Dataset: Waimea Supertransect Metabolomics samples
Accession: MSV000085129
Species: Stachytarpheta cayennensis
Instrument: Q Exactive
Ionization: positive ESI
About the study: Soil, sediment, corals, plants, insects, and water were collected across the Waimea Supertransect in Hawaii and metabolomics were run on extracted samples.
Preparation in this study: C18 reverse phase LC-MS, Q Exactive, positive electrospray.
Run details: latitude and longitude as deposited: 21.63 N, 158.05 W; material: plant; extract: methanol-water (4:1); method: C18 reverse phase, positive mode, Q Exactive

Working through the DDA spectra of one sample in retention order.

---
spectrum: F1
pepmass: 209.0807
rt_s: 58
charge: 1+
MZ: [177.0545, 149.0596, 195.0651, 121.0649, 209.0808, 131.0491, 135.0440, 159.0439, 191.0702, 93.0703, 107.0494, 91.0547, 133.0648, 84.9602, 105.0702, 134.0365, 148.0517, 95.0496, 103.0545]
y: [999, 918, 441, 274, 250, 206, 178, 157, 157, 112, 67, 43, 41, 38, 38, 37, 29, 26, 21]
label: ["C10H9O3+", "C9H9O2+", "C10H11O4+", "C8H9O+", "C11H13O4+ (precursor)", "C9H7O+", "C8H7O2+", "C10H7O2+", "C11H11O3+", "C7H9+", "C7H7O+", "C7H7+", "C9H9O+", null, null, null, null, null, null]
Assignment: Composition C11H13O4+; not identified further.

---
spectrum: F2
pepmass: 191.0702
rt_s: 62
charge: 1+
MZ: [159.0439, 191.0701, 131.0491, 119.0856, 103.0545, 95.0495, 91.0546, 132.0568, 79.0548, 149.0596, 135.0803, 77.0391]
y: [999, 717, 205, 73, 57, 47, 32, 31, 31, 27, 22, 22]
label: ["C10H7O2+", "C11H11O3+ (precursor)", "C9H7O+", "C9H11+", "C8H7+", "C6H7O+", "C7H7+", null, "C6H7+", "C9H9O2+", "C9H11O+", "C6H5+"]
Assignment: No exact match. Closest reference: Sinapyl alcohol, COc1cc(C=CCO)cc(OC)c1O ([M+H-H2O]+ 193.0859), shifted by -2.0157 (-H2). Ion formula C11H11O3+. Treat the relationship as a lead only.

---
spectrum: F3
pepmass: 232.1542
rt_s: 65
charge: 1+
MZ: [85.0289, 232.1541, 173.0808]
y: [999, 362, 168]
label: ["C4H5O2+", "C11H22NO4+ (precursor)", "C8H13O4+"]
Assignment: Lipid: CAR 4:0 (C11H21NO4, [M+H]+). The spectrum gives chain length, not branching or attachment site.

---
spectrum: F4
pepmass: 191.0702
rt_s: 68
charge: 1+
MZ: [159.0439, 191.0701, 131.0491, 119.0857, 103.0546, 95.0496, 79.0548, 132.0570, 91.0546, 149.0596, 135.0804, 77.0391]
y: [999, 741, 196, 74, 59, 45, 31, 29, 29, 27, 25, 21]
label: ["C10H7O2+", "C11H11O3+ (precursor)", "C9H7O+", "C9H11+", "C8H7+", "C6H7O+", "C6H7+", null, "C7H7+", "C9H9O2+", "C9H11O+", "C6H5+"]
Assignment: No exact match. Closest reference: Sinapyl alcohol, COc1cc(C=CCO)cc(OC)c1O ([M+H-H2O]+ 193.0859), shifted by -2.0157 (-H2). That gives C11H11O3+. Treat the relationship as a lead only.

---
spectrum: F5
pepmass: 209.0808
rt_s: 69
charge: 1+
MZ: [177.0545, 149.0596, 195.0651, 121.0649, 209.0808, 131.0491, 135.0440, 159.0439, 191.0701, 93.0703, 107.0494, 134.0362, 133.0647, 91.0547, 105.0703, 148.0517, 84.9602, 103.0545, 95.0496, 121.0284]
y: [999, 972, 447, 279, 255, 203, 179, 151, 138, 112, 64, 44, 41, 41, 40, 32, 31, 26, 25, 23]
label: ["C10H9O3+", "C9H9O2+", "C10H11O4+", "C8H9O+", "C11H13O4+ (precursor)", "C9H7O+", "C8H7O2+", "C10H7O2+", "C11H11O3+", "C7H9+", "C7H7O+", null, "C9H9O+", "C7H7+", null, null, null, null, null, null]
Assignment: Composition C11H13O4+; not identified further.

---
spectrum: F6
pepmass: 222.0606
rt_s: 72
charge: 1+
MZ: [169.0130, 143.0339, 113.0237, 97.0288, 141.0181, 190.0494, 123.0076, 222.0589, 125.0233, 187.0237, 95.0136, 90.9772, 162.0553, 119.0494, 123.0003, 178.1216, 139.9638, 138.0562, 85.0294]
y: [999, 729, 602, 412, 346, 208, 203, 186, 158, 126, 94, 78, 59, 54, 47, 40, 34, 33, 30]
label: ["C7H5O5+", "C6H7O4+", "C5H5O3+", "C5H5O2+", "C6H5O4+", null, null, "C7H12NO7+ (precursor)", "C6H5O3+", "C7H7O6+", "C5H3O2+", null, null, null, null, null, null, null, null]
Assignment: Likely formula C7H8O7 ([M+NH4]+, ion C7H12NO7+).

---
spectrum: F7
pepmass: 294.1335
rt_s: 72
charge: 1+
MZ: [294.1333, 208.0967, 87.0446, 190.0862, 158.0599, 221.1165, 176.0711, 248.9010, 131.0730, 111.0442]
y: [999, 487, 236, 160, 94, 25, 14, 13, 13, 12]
label: ["C15H20NO5+ (precursor)", "C11H14NO3+", "C4H7O2+", "C11H12NO2+", "C10H8NO+", null, null, null, null, null]
Assignment: Composition C15H20NO5+; not identified further.

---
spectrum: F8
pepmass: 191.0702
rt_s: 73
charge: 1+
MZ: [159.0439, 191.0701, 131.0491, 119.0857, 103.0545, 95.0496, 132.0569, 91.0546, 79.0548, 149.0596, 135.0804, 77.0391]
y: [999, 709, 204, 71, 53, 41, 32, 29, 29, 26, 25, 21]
label: ["C10H7O2+", "C11H11O3+ (precursor)", "C9H7O+", "C9H11+", "C8H7+", "C6H7O+", null, "C7H7+", "C6H7+", "C9H9O2+", "C9H11O+", "C6H5+"]
Assignment: Level 3: related to the [M+H-H2O]+ ion of Sinapyl alcohol, COc1cc(C=CCO)cc(OC)c1O, with -H2 (-2.0157 Da). That gives C11H11O3+. The scaffold is a hypothesis.

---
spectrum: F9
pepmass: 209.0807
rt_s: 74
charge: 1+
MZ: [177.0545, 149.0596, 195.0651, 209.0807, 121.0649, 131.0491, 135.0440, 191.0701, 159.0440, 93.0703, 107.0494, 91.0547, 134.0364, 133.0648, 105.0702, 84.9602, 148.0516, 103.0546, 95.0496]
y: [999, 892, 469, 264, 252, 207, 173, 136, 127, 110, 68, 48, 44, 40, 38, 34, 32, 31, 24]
label: ["C10H9O3+", "C9H9O2+", "C10H11O4+", "C11H13O4+ (precursor)", "C8H9O+", "C9H7O+", "C8H7O2+", "C11H11O3+", "C10H7O2+", "C7H9+", "C7H7O+", "C7H7+", null, null, null, null, null, null, null]
Assignment: Composition C11H13O4+; not identified further.

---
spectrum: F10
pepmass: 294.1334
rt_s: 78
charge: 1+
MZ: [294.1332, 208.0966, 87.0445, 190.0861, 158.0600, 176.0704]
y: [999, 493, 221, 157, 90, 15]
label: ["C15H20NO5+ (precursor)", "C11H14NO3+", "C4H7O2+", "C11H12NO2+", "C10H8NO+", null]
Assignment: Composition C15H20NO5+; not identified further.

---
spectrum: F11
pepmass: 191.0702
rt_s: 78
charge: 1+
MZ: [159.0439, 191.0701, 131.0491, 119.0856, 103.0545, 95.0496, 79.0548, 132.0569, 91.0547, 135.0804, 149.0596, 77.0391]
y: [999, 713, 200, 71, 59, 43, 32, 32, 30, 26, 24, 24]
label: ["C10H7O2+", "C11H11O3+ (precursor)", "C9H7O+", "C9H11+", "C8H7+", "C6H7O+", "C6H7+", null, "C7H7+", "C9H11O+", "C9H9O2+", "C6H5+"]
Assignment: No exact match. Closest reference: Sinapyl alcohol, COc1cc(C=CCO)cc(OC)c1O ([M+H-H2O]+ 193.0859), shifted by -2.0157 (-H2). Ion formula C11H11O3+. The link is tentative.

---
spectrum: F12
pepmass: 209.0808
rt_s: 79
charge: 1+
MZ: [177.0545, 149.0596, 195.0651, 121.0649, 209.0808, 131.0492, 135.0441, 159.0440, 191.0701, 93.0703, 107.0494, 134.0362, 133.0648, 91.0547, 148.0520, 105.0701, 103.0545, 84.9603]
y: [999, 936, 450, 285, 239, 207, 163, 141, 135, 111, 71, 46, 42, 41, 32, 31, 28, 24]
label: ["C10H9O3+", "C9H9O2+", "C10H11O4+", "C8H9O+", "C11H13O4+ (precursor)", "C9H7O+", "C8H7O2+", "C10H7O2+", "C11H11O3+", "C7H9+", "C7H7O+", null, "C9H9O+", "C7H7+", null, null, null, null]
Assignment: Composition C11H13O4+; not identified further.

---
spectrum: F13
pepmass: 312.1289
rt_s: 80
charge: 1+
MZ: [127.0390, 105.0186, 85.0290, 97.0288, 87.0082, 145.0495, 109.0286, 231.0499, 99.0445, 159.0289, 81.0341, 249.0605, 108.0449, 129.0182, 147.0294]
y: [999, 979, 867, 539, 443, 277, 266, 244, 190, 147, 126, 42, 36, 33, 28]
label: ["C6H7O3+", "C3H5O4+", "C4H5O2+", "C5H5O2+", "C3H3O3+", "C6H9O4+", "C6H5O2+", "C9H11O7+", "C5H7O2+", "C6H7O5+", "C5H5O+", "C9H13O8+", null, null, null]
Assignment: Likely formula C11H18O9 ([M+NH4]+, ion C11H22NO9+). Likely class: Organooxygen compounds.
Ranked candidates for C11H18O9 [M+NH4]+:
- CCOC1OC(COC(=O)CC(=O)O)C(O)C(O)C1O (in silico) 0.19
- something else 0.81

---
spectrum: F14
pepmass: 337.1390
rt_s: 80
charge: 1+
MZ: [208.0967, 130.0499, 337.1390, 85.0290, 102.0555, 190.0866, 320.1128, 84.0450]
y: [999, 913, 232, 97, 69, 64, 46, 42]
label: ["C11H14NO3+", "C5H8NO3+", "C16H21N2O6+ (precursor)", "C4H5O2+", "C4H8NO2+", "C11H12NO2+", "C16H18NO6+", "C4H6NO+"]
Assignment: Best ion formula, uncertain: C16H21N2O6+. Likely class: Carboxylic acids and derivatives.

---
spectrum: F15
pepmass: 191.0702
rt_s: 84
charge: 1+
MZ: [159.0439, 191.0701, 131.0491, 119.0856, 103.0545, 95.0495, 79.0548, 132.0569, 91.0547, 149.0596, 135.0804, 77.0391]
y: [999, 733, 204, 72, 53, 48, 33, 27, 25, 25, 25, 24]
label: ["C10H7O2+", "C11H11O3+ (precursor)", "C9H7O+", "C9H11+", "C8H7+", "C6H7O+", "C6H7+", null, "C7H7+", "C9H9O2+", "C9H11O+", "C6H5+"]
Assignment: Level 3: related to the [M+H-H2O]+ ion of Sinapyl alcohol, COc1cc(C=CCO)cc(OC)c1O, with -H2 (-2.0157 Da). Ion formula C11H11O3+. Treat the relationship as a lead only.

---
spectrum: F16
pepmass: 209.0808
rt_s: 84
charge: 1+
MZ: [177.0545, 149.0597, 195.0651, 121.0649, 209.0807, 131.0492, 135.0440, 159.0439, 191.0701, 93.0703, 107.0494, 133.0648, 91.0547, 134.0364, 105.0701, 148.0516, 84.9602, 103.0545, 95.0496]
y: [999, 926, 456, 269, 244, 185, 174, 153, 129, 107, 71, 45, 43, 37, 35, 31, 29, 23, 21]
label: ["C10H9O3+", "C9H9O2+", "C10H11O4+", "C8H9O+", "C11H13O4+ (precursor)", "C9H7O+", "C8H7O2+", "C10H7O2+", "C11H11O3+", "C7H9+", "C7H7O+", "C9H9O+", "C7H7+", null, null, null, null, null, null]
Assignment: Composition C11H13O4+; not identified further.

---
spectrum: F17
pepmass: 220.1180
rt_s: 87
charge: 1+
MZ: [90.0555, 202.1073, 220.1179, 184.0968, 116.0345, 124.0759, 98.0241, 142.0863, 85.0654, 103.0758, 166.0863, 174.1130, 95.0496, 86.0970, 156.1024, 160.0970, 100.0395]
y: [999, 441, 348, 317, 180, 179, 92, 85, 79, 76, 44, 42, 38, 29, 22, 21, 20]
label: ["C3H8NO2+", "C9H16NO4+", "C9H18NO5+ (precursor)", "C9H14NO3+", "C4H6NO3+ from *C(=O)NCCC(=O)O", "C7H10NO+", "C4H4NO2+", "C7H12NO2+", "C5H9O+", "C5H11O2+ from *C(O)C(C)(C)CO", "C9H12NO2+", "C8H16NO3+", "C6H7O+", "C5H12N+", "C8H14NO2+", "C7H14NO3+ from *CNC(=O)C(O)C(C)(C)CO", "C4H6NO2+"]
Assignment: Putatively pantothenic acid (C9H17NO5, [M+H]+): CC(C)(CO)C(O)C(=O)NCCC(=O)O

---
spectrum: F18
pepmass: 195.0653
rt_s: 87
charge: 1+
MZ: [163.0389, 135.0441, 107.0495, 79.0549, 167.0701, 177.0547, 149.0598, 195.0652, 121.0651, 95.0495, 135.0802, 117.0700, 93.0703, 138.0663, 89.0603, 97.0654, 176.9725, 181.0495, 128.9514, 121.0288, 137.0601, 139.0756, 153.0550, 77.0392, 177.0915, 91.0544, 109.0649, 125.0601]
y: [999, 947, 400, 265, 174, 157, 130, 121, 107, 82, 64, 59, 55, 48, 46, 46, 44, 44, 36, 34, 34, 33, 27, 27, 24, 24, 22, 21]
label: ["C9H7O3+", "C8H7O2+", "C7H7O+", "C6H7+", "C9H11O3+", "C10H9O3+", "C9H9O2+", "C10H11O4+ (precursor)", "C8H9O+", "C6H7O+", null, null, null, null, null, null, null, "C9H9O4+", null, "C7H5O2+", "C8H9O2+", null, "C8H9O3+", null, null, "C7H7+", null, "C7H9O2+"]
Assignment: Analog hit: Vanylglycol | COc1cc(C(O)CO)ccc1O | [M+H-H2O]+ | delta +27.9949 | +CO. That gives C10H11O4+. Treat the relationship as a lead only. May be an in-source fragment of F16.

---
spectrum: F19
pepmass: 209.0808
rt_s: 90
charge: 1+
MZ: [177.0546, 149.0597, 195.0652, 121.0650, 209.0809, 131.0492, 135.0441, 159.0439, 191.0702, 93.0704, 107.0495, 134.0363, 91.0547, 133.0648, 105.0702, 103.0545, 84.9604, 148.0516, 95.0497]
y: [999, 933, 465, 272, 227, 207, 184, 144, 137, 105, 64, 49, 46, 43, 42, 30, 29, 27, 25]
label: ["C10H9O3+", "C9H9O2+", "C10H11O4+", "C8H9O+", "C11H13O4+ (precursor)", "C9H7O+", "C8H7O2+", "C10H7O2+", "C11H11O3+", "C7H9+", "C7H7O+", null, "C7H7+", "C9H9O+", "C8H9+", null, null, null, null]
Assignment: Composition C11H13O4+; not identified further.

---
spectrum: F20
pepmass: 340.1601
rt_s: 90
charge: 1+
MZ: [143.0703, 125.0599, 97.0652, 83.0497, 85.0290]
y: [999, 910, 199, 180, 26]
label: ["C7H11O3+", "C7H9O2+", "C6H9O+", "C5H7O+", null]
Assignment: Best ion formula, uncertain: C13H26NO9+. This ion alone may not settle the call.

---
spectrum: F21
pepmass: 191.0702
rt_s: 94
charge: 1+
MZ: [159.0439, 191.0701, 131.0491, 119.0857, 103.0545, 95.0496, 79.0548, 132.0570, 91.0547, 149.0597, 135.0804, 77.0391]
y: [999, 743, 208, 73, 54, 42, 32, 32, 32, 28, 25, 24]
label: ["C10H7O2+", "C11H11O3+ (precursor)", "C9H7O+", "C9H11+", "C8H7+", "C6H7O+", "C6H7+", null, "C7H7+", "C9H9O2+", "C9H11O+", "C6H5+"]
Assignment: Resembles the [M+H-H2O]+ spectrum of Sinapyl alcohol (COc1cc(C=CCO)cc(OC)c1O, m/z 193.0859); the precursor differs by -H2. Ion formula C11H11O3+. Treat the relationship as a lead only.

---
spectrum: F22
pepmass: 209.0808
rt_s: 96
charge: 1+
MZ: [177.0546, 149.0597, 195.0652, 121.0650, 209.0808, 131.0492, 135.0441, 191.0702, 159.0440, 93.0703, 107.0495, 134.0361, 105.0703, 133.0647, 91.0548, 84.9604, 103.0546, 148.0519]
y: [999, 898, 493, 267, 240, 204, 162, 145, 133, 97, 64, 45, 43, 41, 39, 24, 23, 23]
label: ["C10H9O3+", "C9H9O2+", "C10H11O4+", "C8H9O+", "C11H13O4+ (precursor)", "C9H7O+", "C8H7O2+", "C11H11O3+", "C10H7O2+", "C7H9+", "C7H7O+", null, "C8H9+", "C9H9O+", null, null, null, null]
Assignment: Composition C11H13O4+; not identified further.
